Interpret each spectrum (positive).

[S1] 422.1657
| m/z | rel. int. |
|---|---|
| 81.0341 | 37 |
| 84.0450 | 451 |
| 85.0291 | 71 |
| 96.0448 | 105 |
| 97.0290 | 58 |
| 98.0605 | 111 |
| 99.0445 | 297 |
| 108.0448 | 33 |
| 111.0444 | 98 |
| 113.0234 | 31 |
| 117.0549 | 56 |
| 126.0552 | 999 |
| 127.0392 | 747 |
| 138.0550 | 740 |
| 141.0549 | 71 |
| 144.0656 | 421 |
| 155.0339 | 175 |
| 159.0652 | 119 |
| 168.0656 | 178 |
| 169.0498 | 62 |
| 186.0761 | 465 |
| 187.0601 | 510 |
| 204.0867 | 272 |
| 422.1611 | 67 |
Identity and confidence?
Ion formula C17H28NO11+; adduct and structure open. Confidence 1.00. Retention 2.0 min.

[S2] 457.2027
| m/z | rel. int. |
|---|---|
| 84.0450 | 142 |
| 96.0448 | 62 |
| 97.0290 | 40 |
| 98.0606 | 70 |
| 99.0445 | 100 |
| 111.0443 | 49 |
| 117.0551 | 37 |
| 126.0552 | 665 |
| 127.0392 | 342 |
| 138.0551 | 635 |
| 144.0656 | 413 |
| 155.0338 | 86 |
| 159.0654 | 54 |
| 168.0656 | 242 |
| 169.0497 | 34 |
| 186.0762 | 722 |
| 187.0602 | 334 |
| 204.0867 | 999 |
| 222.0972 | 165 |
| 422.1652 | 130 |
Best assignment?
C17H33N2O12+; most likely C17H29NO12 as [M+NH4]+. No structure assigned. Likely class: Organooxygen compounds. Confidence 0.93. Retention 2.0 min.

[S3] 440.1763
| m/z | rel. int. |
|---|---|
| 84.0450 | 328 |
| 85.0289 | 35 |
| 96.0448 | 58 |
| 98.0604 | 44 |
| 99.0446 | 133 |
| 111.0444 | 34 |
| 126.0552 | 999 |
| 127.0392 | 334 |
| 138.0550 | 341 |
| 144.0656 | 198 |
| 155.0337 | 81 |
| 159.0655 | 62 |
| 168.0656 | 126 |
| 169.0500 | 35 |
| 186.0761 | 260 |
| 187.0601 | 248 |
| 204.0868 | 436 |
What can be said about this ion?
C17H30NO12+; most likely C17H29NO12 as [M+H]+. No structure assigned. Confidence 0.97. Retention 2.1 min.

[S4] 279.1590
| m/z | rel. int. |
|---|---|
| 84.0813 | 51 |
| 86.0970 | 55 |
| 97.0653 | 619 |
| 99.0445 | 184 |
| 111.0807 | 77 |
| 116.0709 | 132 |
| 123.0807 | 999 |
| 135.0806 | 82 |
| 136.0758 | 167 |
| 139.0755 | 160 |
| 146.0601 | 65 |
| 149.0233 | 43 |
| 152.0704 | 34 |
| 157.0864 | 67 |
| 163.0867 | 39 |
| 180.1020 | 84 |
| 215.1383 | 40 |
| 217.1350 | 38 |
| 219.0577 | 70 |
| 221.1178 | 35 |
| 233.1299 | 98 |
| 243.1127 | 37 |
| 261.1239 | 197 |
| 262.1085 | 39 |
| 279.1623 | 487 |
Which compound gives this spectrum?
C16H23O4+; most likely C16H22O4 as [M+H]+. No structure assigned. Confidence 0.96. Retention 2.1 min.

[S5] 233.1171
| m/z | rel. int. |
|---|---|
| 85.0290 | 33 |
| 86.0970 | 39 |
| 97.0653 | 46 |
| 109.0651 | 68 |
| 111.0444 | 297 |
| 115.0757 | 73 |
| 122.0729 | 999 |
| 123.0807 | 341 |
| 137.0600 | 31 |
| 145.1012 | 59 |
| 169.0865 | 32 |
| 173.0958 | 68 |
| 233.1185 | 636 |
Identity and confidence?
Ion formula C14H17O3+; adduct and structure open. Confidence 0.99. Retention 2.2 min.

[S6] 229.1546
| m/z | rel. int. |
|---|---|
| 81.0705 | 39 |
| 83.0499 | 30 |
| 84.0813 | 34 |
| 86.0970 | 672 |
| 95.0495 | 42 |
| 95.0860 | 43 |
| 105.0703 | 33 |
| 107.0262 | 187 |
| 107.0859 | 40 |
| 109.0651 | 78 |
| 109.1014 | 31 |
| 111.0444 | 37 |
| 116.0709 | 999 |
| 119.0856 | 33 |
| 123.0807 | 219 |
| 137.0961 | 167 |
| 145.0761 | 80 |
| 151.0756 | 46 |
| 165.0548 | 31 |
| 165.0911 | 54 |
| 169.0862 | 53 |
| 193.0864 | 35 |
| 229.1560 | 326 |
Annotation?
C11H21N2O3+; most likely C11H20N2O3 as [M+H]+. No structure assigned. Confidence 0.99. Retention 2.2 min.

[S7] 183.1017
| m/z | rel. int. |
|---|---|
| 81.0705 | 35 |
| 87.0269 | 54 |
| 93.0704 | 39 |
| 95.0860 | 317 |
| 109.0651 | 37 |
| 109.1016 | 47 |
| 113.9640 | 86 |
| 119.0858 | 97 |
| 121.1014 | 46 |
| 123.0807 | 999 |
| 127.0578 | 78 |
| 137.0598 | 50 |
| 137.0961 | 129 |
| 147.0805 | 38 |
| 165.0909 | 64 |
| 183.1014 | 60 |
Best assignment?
C10H15O3+; most likely C10H14O3 as [M+H]+. No structure assigned. Confidence 0.87. Retention 2.5 min.

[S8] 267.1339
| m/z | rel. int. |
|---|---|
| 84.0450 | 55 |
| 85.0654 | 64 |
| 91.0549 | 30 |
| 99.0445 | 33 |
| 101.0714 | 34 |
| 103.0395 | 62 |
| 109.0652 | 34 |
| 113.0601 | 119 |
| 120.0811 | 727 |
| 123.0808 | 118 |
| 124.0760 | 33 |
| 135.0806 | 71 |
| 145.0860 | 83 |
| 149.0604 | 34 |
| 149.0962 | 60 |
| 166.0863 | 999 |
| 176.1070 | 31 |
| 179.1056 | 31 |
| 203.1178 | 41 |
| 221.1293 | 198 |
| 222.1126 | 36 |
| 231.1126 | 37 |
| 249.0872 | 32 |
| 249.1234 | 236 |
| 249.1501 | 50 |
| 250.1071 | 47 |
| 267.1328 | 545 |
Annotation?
Unknown. Retention 2.5 min.

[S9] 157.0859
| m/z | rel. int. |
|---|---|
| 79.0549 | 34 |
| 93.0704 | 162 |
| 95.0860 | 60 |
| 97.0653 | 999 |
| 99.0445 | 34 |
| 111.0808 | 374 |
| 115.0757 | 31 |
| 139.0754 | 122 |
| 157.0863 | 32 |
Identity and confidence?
Ion formula C8H13O3+; adduct and structure open. Confidence 1.00. Retention 2.5 min.

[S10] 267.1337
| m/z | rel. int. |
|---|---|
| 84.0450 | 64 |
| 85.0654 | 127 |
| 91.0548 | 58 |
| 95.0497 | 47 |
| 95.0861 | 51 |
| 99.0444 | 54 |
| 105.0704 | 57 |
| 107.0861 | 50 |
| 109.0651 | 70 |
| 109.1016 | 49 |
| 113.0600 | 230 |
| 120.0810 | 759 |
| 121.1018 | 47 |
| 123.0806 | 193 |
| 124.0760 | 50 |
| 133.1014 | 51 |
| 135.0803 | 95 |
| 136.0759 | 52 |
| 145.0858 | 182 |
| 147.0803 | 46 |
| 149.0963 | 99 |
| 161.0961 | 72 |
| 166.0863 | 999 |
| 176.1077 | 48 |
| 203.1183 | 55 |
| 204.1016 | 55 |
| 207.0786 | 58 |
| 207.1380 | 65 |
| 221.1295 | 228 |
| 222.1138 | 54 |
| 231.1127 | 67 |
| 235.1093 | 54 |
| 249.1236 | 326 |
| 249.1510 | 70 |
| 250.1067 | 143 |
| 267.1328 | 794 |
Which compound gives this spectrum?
Unknown. Retention 2.6 min.

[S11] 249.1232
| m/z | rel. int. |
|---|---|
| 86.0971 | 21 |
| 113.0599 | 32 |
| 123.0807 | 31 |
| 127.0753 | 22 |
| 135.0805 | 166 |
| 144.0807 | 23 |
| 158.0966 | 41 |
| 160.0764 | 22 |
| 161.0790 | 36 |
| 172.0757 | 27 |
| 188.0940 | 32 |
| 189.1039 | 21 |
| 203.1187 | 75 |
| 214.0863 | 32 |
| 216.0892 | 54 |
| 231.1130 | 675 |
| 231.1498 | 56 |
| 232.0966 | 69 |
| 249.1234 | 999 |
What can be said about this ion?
Ion formula C13H17N2O3+; adduct and structure open. Confidence 1.00. Retention 2.6 min.

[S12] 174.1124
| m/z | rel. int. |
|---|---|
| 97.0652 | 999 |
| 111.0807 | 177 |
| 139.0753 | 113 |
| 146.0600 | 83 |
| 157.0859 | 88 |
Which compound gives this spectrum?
C8H16NO3+; most likely C8H12O3 as [M+NH4]+. No structure assigned. Confidence 0.92. Retention 2.6 min.

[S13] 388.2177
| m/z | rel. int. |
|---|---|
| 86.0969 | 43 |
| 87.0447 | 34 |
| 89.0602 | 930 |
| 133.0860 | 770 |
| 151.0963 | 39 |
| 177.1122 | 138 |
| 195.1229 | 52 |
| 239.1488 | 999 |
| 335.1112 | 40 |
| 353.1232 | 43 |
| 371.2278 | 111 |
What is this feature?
C15H34NO10+; most likely C15H30O10 as [M+NH4]+. No structure assigned. Confidence 0.94. Retention 2.7 min.

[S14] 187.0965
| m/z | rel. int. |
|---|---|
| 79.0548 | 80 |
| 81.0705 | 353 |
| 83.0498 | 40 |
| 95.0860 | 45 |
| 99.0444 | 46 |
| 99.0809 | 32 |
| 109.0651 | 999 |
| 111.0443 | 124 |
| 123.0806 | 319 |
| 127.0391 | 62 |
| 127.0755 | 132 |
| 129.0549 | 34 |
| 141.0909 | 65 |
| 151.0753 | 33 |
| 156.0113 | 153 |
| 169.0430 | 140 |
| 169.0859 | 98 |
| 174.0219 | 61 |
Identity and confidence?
Ion formula C9H15O4+; adduct and structure open. Confidence 1.00. Retention 2.7 min.

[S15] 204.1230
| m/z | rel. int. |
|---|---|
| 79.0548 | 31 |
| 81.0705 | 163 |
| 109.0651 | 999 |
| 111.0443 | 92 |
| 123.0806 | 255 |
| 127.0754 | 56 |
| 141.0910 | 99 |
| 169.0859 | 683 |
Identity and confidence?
Ion formula C9H18NO4+; adduct and structure open. Likely class: Lactones. Confidence 1.00. Retention 2.7 min.

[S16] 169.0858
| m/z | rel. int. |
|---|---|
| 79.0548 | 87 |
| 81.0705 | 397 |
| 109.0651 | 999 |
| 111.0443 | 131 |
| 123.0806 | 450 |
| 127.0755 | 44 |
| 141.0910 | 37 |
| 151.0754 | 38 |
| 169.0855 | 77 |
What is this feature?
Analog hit: Vanylglycol | COc1cc(C(O)CO)ccc1O | [M+H-H2O]+ | delta +2.0157 | +H2. That gives C9H13O3+. The link is tentative. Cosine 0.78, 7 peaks. Co-elutes with S15, which gives this ion as a fragment: possibly formed in the source. Retention 2.8 min.

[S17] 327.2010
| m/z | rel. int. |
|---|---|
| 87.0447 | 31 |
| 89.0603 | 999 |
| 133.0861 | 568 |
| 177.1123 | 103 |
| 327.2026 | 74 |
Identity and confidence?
Ion formula C14H31O8+; adduct and structure open. Likely class: Organooxygen compounds. Confidence 1.00. Retention 2.9 min.

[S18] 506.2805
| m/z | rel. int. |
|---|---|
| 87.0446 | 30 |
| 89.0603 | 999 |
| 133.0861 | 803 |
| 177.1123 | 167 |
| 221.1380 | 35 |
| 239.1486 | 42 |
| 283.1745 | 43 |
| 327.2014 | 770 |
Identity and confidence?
C20H44NO13+; most likely C20H40O13 as [M+NH4]+. No structure assigned. Likely class: Organooxygen compounds. Confidence 0.96. Retention 2.9 min.
Chance of each structure for C20H40O13 [M+NH4]+: OCCOCCOCCOCCOCCOCCOCCOC1OC(CO)C(O)C(O)C1O (in silico), p=20%; something else, p=80%

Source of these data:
Source given for the study: environmental samples
Acquired on: Q Exactive
Run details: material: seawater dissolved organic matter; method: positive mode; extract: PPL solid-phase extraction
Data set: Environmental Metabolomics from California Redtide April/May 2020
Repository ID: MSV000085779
